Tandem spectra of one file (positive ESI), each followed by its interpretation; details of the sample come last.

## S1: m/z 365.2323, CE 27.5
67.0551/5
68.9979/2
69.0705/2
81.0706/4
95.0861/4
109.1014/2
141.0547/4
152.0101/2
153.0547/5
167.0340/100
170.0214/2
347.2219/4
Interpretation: The ion is C21H33O5+. (p = 1.00).
Annotated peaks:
  m/z 347.2219 C21H31O4+ loss of H2O
  m/z 167.0340 C8H7O4+
  m/z 153.0547 C8H9O3+
  m/z 141.0547 C7H9O3+
  m/z 67.0551 C5H7+

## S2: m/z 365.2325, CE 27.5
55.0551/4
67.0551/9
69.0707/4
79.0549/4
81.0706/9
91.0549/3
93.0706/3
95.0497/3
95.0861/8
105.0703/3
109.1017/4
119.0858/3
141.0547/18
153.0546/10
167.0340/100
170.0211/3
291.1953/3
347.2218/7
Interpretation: The ion is C21H33O5+. (p = 1.00).
Annotated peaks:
  m/z 347.2218 C21H31O4+ loss of H2O
  m/z 167.0340 C8H7O4+
  m/z 153.0546 C8H9O3+
  m/z 141.0547 C7H9O3+
  m/z 109.1017 C8H13+
  m/z 95.0861 C7H11+
  m/z 81.0706 C6H9+
  m/z 67.0551 C5H7+

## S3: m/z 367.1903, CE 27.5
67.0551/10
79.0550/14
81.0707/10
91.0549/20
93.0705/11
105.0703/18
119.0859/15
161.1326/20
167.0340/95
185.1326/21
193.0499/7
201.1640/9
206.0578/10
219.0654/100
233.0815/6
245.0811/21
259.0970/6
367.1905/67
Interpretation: Tentative composition C23H27O4+. (p = 0.77).
Annotated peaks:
  m/z 367.1905 C23H27O4+ precursor
  m/z 259.0970 C15H15O4+
  m/z 245.0811 C14H13O4+
  m/z 233.0815 C13H13O4+
  m/z 219.0654 C12H11O4+
  m/z 206.0578 C11H10O4+•
  m/z 201.1640 C15H21+
  m/z 193.0499 C10H9O4+
  m/z 185.1326 C14H17+
  m/z 167.0340 C8H7O4+
  m/z 161.1326 C12H17+
  m/z 119.0859 C9H11+
  m/z 105.0703 C8H9+
  m/z 93.0705 C7H9+
  m/z 91.0549 C7H7+
  m/z 81.0707 C6H9+
  m/z 79.0550 C6H7+
  m/z 67.0551 C5H7+

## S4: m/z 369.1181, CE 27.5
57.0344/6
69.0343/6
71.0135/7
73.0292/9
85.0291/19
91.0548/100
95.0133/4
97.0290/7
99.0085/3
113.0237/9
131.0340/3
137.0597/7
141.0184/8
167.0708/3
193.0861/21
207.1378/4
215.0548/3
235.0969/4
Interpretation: The ion is C17H21O9+. (p = 0.98).
Annotated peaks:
  m/z 235.0969 C13H15O4+
  m/z 193.0861 C11H13O3+
  m/z 141.0184 C6H5O4+
  m/z 137.0597 C8H9O2+
  m/z 113.0237 C5H5O3+
  m/z 97.0290 C5H5O2+
  m/z 91.0548 C7H7+
  m/z 85.0291 C4H5O2+
  m/z 73.0292 C3H5O2+
  m/z 71.0135 C3H3O2+
  m/z 69.0343 C4H5O+
  m/z 57.0344 C3H5O+

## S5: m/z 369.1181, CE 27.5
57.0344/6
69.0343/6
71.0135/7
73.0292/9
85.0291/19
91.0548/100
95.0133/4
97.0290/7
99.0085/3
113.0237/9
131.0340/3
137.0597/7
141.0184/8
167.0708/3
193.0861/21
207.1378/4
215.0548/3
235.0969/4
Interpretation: The ion is C17H21O9+. (p = 0.98).
Annotated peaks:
  m/z 235.0969 C13H15O4+
  m/z 193.0861 C11H13O3+
  m/z 141.0184 C6H5O4+
  m/z 137.0597 C8H9O2+
  m/z 113.0237 C5H5O3+
  m/z 97.0290 C5H5O2+
  m/z 91.0548 C7H7+
  m/z 85.0291 C4H5O2+
  m/z 73.0292 C3H5O2+
  m/z 71.0135 C3H3O2+
  m/z 69.0343 C4H5O+
  m/z 57.0344 C3H5O+

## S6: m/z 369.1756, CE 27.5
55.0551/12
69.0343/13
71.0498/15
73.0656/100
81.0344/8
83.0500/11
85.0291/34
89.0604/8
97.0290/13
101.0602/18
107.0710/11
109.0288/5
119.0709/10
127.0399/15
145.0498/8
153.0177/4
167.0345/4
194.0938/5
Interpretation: Ion C15H29O10+, likely [M+H]+ of C15H28O10; structure open. (p = 0.99).
Annotated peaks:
  m/z 167.0345 C8H7O4+
  m/z 153.0177 C7H5O4+
  m/z 145.0498 C6H9O4+
  m/z 127.0399 C6H7O3+
  m/z 119.0709 C5H11O3+
  m/z 109.0288 C6H5O2+
  m/z 107.0710 C4H11O3+
  m/z 101.0602 C5H9O2+
  m/z 97.0290 C5H5O2+
  m/z 89.0604 C4H9O2+
  m/z 85.0291 C4H5O2+
  m/z 83.0500 C5H7O+
  m/z 81.0344 C5H5O+
  m/z 73.0656 C4H9O+
  m/z 71.0498 C4H7O+
  m/z 69.0343 C4H5O+
  m/z 55.0551 C4H7+

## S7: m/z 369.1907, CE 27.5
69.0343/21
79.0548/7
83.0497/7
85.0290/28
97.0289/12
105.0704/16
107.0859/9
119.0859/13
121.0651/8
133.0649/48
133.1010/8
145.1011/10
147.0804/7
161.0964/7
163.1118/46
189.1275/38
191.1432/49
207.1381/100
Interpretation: The ion is C19H29O7+. (p = 0.99).
Annotated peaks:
  m/z 207.1381 C13H19O2+
  m/z 191.1432 C13H19O+
  m/z 189.1275 C13H17O+
  m/z 163.1118 C11H15O+
  m/z 161.0964 C11H13O+
  m/z 147.0804 C10H11O+
  m/z 145.1011 C11H13+
  m/z 133.1010 C10H13+
  m/z 133.0649 C9H9O+
  m/z 121.0651 C8H9O+
  m/z 119.0859 C9H11+
  m/z 107.0859 C8H11+
  m/z 105.0704 C8H9+
  m/z 97.0289 C5H5O2+
  m/z 85.0290 C4H5O2+
  m/z 83.0497 C5H7O+
  m/z 79.0548 C6H7+
  m/z 69.0343 C4H5O+

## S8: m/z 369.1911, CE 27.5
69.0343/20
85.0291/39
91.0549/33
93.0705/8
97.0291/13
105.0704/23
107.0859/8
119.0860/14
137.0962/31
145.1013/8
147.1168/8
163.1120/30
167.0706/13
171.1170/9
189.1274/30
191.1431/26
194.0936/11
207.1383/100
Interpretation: The ion is C19H29O7+. (p = 0.99).
Annotated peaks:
  m/z 207.1383 C13H19O2+
  m/z 194.0936 C11H14O3+•
  m/z 191.1431 C13H19O+
  m/z 189.1274 C13H17O+
  m/z 171.1170 C13H15+
  m/z 167.0706 C9H11O3+
  m/z 163.1120 C11H15O+
  m/z 147.1168 C11H15+
  m/z 145.1013 C11H13+
  m/z 137.0962 C9H13O+
  m/z 119.0860 C9H11+
  m/z 107.0859 C8H11+
  m/z 105.0704 C8H9+
  m/z 97.0291 C5H5O2+
  m/z 93.0705 C7H9+
  m/z 91.0549 C7H7+
  m/z 85.0291 C4H5O2+
  m/z 69.0343 C4H5O+

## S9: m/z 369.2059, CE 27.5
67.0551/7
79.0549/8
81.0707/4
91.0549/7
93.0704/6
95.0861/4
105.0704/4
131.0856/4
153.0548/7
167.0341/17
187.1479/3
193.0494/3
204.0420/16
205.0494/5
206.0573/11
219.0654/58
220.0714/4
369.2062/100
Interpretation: Tentative composition C23H29O4+. (p = 0.79).
Annotated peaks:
  m/z 369.2062 C23H29O4+ precursor
  m/z 219.0654 C12H11O4+
  m/z 206.0573 C11H10O4+•
  m/z 205.0494 C11H9O4+
  m/z 204.0420 C11H8O4+•
  m/z 193.0494 C10H9O4+
  m/z 187.1479 C14H19+
  m/z 167.0341 C8H7O4+
  m/z 153.0548 C8H9O3+
  m/z 131.0856 C10H11+
  m/z 105.0704 C8H9+
  m/z 95.0861 C7H11+
  m/z 93.0704 C7H9+
  m/z 91.0549 C7H7+
  m/z 81.0707 C6H9+
  m/z 79.0549 C6H7+
  m/z 67.0551 C5H7+

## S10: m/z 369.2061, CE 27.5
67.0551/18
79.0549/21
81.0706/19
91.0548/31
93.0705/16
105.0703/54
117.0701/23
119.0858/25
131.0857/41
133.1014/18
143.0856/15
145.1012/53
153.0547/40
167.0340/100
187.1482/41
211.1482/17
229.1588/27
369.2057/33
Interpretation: The ion is C23H29O4+. (p = 0.98).
Annotated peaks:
  m/z 369.2057 C23H29O4+ precursor
  m/z 229.1588 C16H21O+
  m/z 211.1482 C16H19+
  m/z 187.1482 C14H19+
  m/z 167.0340 C8H7O4+
  m/z 153.0547 C8H9O3+
  m/z 145.1012 C11H13+
  m/z 143.0856 C11H11+
  m/z 133.1014 C10H13+
  m/z 131.0857 C10H11+
  m/z 119.0858 C9H11+
  m/z 117.0701 C9H9+
  m/z 105.0703 C8H9+
  m/z 93.0705 C7H9+
  m/z 91.0548 C7H7+
  m/z 81.0706 C6H9+
  m/z 79.0549 C6H7+
  m/z 67.0551 C5H7+

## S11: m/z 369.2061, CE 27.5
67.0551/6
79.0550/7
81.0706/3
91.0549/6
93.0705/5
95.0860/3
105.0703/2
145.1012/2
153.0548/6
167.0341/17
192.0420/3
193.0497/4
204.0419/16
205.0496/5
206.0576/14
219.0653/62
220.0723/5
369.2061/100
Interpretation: Tentative composition C23H29O4+. (p = 0.79).
Annotated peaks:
  m/z 369.2061 C23H29O4+ precursor
  m/z 219.0653 C12H11O4+
  m/z 206.0576 C11H10O4+•
  m/z 205.0496 C11H9O4+
  m/z 204.0419 C11H8O4+•
  m/z 193.0497 C10H9O4+
  m/z 167.0341 C8H7O4+
  m/z 153.0548 C8H9O3+
  m/z 105.0703 C8H9+
  m/z 95.0860 C7H11+
  m/z 93.0705 C7H9+
  m/z 91.0549 C7H7+
  m/z 81.0706 C6H9+
  m/z 79.0550 C6H7+
  m/z 67.0551 C5H7+

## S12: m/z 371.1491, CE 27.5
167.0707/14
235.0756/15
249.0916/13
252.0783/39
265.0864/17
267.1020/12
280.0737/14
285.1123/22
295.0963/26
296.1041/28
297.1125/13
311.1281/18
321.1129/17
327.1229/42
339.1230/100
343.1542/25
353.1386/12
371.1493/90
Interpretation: The ion is C21H23O6+. (p = 1.00).
Annotated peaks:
  m/z 371.1493 C21H23O6+ precursor
  m/z 353.1386 C21H21O5+ loss of H2O
  m/z 343.1542 C20H23O5+ loss of CO
  m/z 339.1230 C20H19O5+ loss of CH4O
  m/z 327.1229 C19H19O5+ loss of C2H4O
  m/z 321.1129 C20H17O4+ loss of CH6O2
  m/z 311.1281 C19H19O4+ loss of C2H4O2
  m/z 297.1125 C18H17O4+ loss of C3H6O2
  m/z 296.1041 C18H16O4+•
  m/z 295.0963 C18H15O4+ loss of C3H8O2
  m/z 285.1123 C17H17O4+ loss of C4H6O2
  m/z 280.0737 C17H12O4+•
  m/z 267.1020 C17H15O3+
  m/z 265.0864 C17H13O3+
  m/z 252.0783 C16H12O3+•
  m/z 249.0916 C17H13O2+
  m/z 235.0756 C16H11O2+
  m/z 167.0707 C9H11O3+

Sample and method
Source given for the study: Syzygium hancei
MS platform: Q Exactive
Project: Reference metabolome of Syzygium hancei, several tissues, redundant spectra removed
